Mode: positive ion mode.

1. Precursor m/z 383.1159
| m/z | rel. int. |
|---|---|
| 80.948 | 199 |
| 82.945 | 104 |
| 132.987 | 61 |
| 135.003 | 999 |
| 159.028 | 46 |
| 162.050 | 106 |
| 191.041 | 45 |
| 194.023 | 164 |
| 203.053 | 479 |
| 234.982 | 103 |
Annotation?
Unknown. Observed at 20 s.

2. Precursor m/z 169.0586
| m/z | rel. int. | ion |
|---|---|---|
| 96.068 | 249 |  |
| 97.076 | 110 |  |
| 109.076 | 492 |  |
| 123.056 | 59 |  |
| 124.037 | 50 | C4H7NNaO2+ loss of CH3NO |
| 124.087 | 951 |  |
| 125.071 | 98 |  |
| 126.103 | 199 |  |
| 147.025 | 40 |  |
| 151.048 | 999 | C5H8N2NaO2+ loss of H2O |
| 152.032 | 409 | C5H7NNaO3+ loss of NH3 |
| 152.051 | 61 |  |
| 169.059 | 119 | precursor |
Which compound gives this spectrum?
C5H10N2O3, seen as [M+Na]+; assigned to Glutamine, NC(=O)CCC(N)C(=O)O. Class: Carboxylic acids and derivatives. Observed at 15 s.
Chance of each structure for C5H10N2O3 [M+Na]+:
94% Glutamine, NC(=O)CCC(N)C(=O)O
6% not listed

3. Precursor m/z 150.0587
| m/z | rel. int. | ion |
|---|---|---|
| 56.050 | 893 | C3H6N+ loss of C2H6O2S |
| 61.011 | 290 | C2H5S+ loss of C3H7NO2 |
| 62.982 | 161 |  |
| 82.945 | 436 |  |
| 87.026 | 109 | C4H7S+ loss of CH5NO2 |
| 100.024 | 250 |  |
| 102.055 | 291 | C4H8NO2+ loss of CH4S |
| 104.053 | 999 | C4H10NS+ loss of CH2O2 |
| 105.004 | 81 |  |
| 110.009 | 103 |  |
| 120.003 | 215 |  |
| 128.020 | 516 |  |
| 133.032 | 726 | C5H9O2S+ loss of NH3 |
| 150.059 | 121 | precursor |
What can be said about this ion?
Formula C5H11NO2S, ion [M+H]+. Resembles Methionine (CSCCC(N)C(=O)O) but not peak for peak; possibly an isomer. Class: Carboxylic acids and derivatives. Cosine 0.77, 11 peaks. Observed at 17 s.

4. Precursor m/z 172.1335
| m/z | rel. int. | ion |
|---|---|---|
| 86.097 | 319 | C5H12N+ loss of C4H6O2 |
| 90.903 | 47 |  |
| 98.097 | 999 | C6H12N+ loss of C3H6O2 |
| 99.100 | 63 |  |
| 100.112 | 300 | C6H14N+ loss of C3H4O2 |
| 105.935 | 43 |  |
| 123.946 | 42 |  |
| 128.144 | 40 | C8H18N+ loss of CO2 |
| 128.951 | 165 |  |
| 131.930 | 97 |  |
| 132.102 | 88 | C6H14NO2+ loss of C3H4 |
| 146.962 | 81 |  |
| 149.941 | 143 |  |
| 172.133 | 919 | precursor |
What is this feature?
Composition C9H18NO2+; not identified further. Observed at 22 s.

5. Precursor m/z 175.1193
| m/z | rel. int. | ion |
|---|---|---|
| 60.056 | 701 |  |
| 70.065 | 999 | C4H8N+ |
| 71.069 | 42 |  |
| 72.081 | 57 | C4H10N+ |
| 112.087 | 77 | C5H10N3+ loss of CH5NO2 |
| 113.071 | 145 | C5H9N2O+ loss of CH6N2O |
| 115.087 | 65 | C5H11N2O+ loss of CH4N2O |
| 116.071 | 677 | C5H10NO2+ from *CCCC(N)C(=O)O |
| 130.098 | 255 | C5H12N3O+ loss of CH3NO |
| 157.108 | 52 | C6H13N4O+ loss of H2O |
| 158.093 | 227 | C6H12N3O2+ loss of NH3 |
| 159.077 | 237 |  |
| 175.119 | 909 | precursor |
Identity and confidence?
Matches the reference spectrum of Arginine. Formula C6H14N4O2, ion [M+H]+, structure N(CCCC(N)C(=O)O)C(=N)N. (Carboxylic acids and derivatives). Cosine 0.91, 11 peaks. Observed at 14 s.

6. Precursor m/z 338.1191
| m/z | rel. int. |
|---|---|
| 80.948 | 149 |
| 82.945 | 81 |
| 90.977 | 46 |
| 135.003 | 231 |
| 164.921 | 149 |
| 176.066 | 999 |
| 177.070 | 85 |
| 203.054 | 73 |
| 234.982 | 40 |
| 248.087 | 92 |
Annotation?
Unknown. Observed at 24 s.

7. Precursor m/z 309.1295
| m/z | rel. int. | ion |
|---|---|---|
| 80.948 | 880 |  |
| 82.945 | 332 |  |
| 84.081 | 123 | C5H10N+ |
| 97.029 | 132 | C5H5O2+ |
| 130.050 | 287 | C5H8NO3+ |
| 134.019 | 131 |  |
| 135.003 | 999 | C2H3N2O5+ |
| 191.041 | 616 |  |
| 191.077 | 323 |  |
| 208.061 | 286 | C10H10NO4+ |
| 225.087 | 313 | C10H13N2O4+ loss of CH8O4 |
| 273.108 | 357 | C11H17N2O6+ loss of 2 H2O |
| 274.036 | 135 |  |
| 291.119 | 131 | C11H19N2O7+ loss of H2O |
Identity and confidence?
C11H21N2O8+; most likely C11H20N2O8 as [M+H]+. No structure assigned. Observed at 16 s.
Chance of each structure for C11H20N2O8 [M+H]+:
23% NC(=O)CCC(NCC(=O)C(O)C(O)C(O)CO)C(=O)O
77% not listed

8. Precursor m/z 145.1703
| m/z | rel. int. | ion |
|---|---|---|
| 58.066 | 76 | C3H8N+ loss of C5H13N |
| 62.929 | 71 |  |
| 72.081 | 112 | C4H10N+ loss of C4H11N |
| 84.960 | 158 |  |
| 85.963 | 47 |  |
| 100.112 | 999 | C6H14N+ loss of C2H7N |
| 101.116 | 127 |  |
| 103.956 | 65 |  |
| 118.968 | 66 |  |
| 121.966 | 308 |  |
| 122.020 | 76 |  |
| 123.965 | 116 |  |
| 128.019 | 75 |  |
| 145.170 | 48 | precursor |
Which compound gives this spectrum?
C8H21N2+; most likely C8H20N2 as [M+H]+. No structure assigned. Class: Organonitrogen compounds. Observed at 5 s.
Chance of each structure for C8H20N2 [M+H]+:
32% N,N'-diethylbutane-1,4-diamine, CCNCCCCNCC
68% not listed

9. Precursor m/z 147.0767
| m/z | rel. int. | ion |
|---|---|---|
| 80.948 | 90 |  |
| 84.045 | 999 | C4H6NO+ loss of CH5NO2 |
| 84.081 | 302 |  |
| 85.048 | 45 |  |
| 101.071 | 63 | C4H9N2O+ loss of CH2O2 |
| 102.055 | 71 | C4H8NO2+ loss of CH3NO |
| 130.050 | 833 | C5H8NO3+ loss of NH3 |
| 130.087 | 126 |  |
| 131.053 | 53 |  |
| 147.077 | 53 | precursor |
What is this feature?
Level 2: Glutamine | C5H10N2O3 | [M+H]+ | C(=O)(O)C(N)CCC(=N)O. Compound class: Carboxylic acids and derivatives. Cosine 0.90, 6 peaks. Observed at 15 s.

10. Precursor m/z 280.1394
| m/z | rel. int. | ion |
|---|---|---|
| 72.081 | 267 | C4H10N+ |
| 82.945 | 165 |  |
| 118.086 | 231 | C5H12NO2+ |
| 120.003 | 162 |  |
| 130.087 | 146 | C6H12NO2+ |
| 162.050 | 185 |  |
| 164.030 | 431 |  |
| 164.921 | 731 |  |
| 164.930 | 345 |  |
| 198.113 | 134 | C10H16NO3+ loss of CH6O4 |
| 216.123 | 493 | C10H18NO4+ loss of CH2O2 + H2O |
| 234.982 | 132 |  |
| 244.118 | 492 | C11H18NO5+ loss of 2 H2O |
| 262.129 | 999 | C11H20NO6+ loss of H2O |
Best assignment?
C11H22NO7+; most likely C11H21NO7 as [M+H]+. No structure assigned. Class: Carboxylic acids and derivatives. Observed at 17 s.
Chance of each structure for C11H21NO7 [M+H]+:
16% N-(1-deoxy-fructopyranos-1-yl)-valine betaine, CC(C)C(NCC1(O)OCC(O)C(O)C1O)C(=O)O
13% N-(1-Deoxy-1-fructosyl)valine, CC(C)C(NCC1(O)OC(CO)C(O)C1O)C(=O)O
11% CC(C)C(NCC(=O)C(O)C(O)C(O)CO)C(=O)O
60% not listed

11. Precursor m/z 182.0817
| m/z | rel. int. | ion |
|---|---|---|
| 91.054 | 54 | C7H7+ loss of C2H5NO3 |
| 113.964 | 73 |  |
| 119.049 | 216 | C8H7O+ loss of CH5NO2 |
| 123.044 | 350 | C7H7O2+ loss of C2H5NO |
| 136.076 | 999 | C8H10NO+ loss of CH2O2 |
| 137.079 | 94 |  |
| 147.044 | 195 | C9H7O2+ loss of H2O + NH3 |
| 165.055 | 432 | C9H9O3+ loss of NH3 |
| 166.058 | 49 |  |
| 182.082 | 42 | precursor |
What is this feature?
Tyrosine, C9H11NO3, [M+H]+, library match (level 2). SMILES NC(Cc1ccc(O)cc1)C(=O)O. (Organic acids and derivatives > Carboxylic acids and derivatives). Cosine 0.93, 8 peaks. Observed at 22 s.

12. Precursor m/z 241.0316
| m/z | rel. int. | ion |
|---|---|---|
| 62.982 | 127 |  |
| 74.006 | 105 | C2H4NS+ |
| 74.024 | 319 | C2H4NO2+ |
| 80.948 | 182 |  |
| 82.945 | 169 |  |
| 120.012 | 765 | C3H6NO2S+ |
| 122.027 | 353 | C3H8NO2S+ |
| 151.984 | 999 | C3H6NO2S2+ loss of C3H7NO2 |
| 153.999 | 132 | C3H8NO2S2+ loss of C3H5NO2 |
| 174.014 | 344 |  |
| 184.981 | 265 |  |
| 189.040 | 258 |  |
| 195.026 | 98 | C5H11N2O2S2+ loss of CH2O2 |
| 241.031 | 228 | precursor |
Which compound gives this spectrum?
Tentative: Cystine (C6H12N2O4S2, [M+H]+), NC(CSSCC(N)C(=O)O)C(=O)O, or a close isomer. (Organic acids and derivatives / Carboxylic acids and derivatives). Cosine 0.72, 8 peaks. Observed at 20 s.

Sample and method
Sample origin: Homo sapiens
Mass spectrometer: Q Exactive
Material: serum
Title: U19 T1000 Serum Untargeted Metabolomics
Keywords: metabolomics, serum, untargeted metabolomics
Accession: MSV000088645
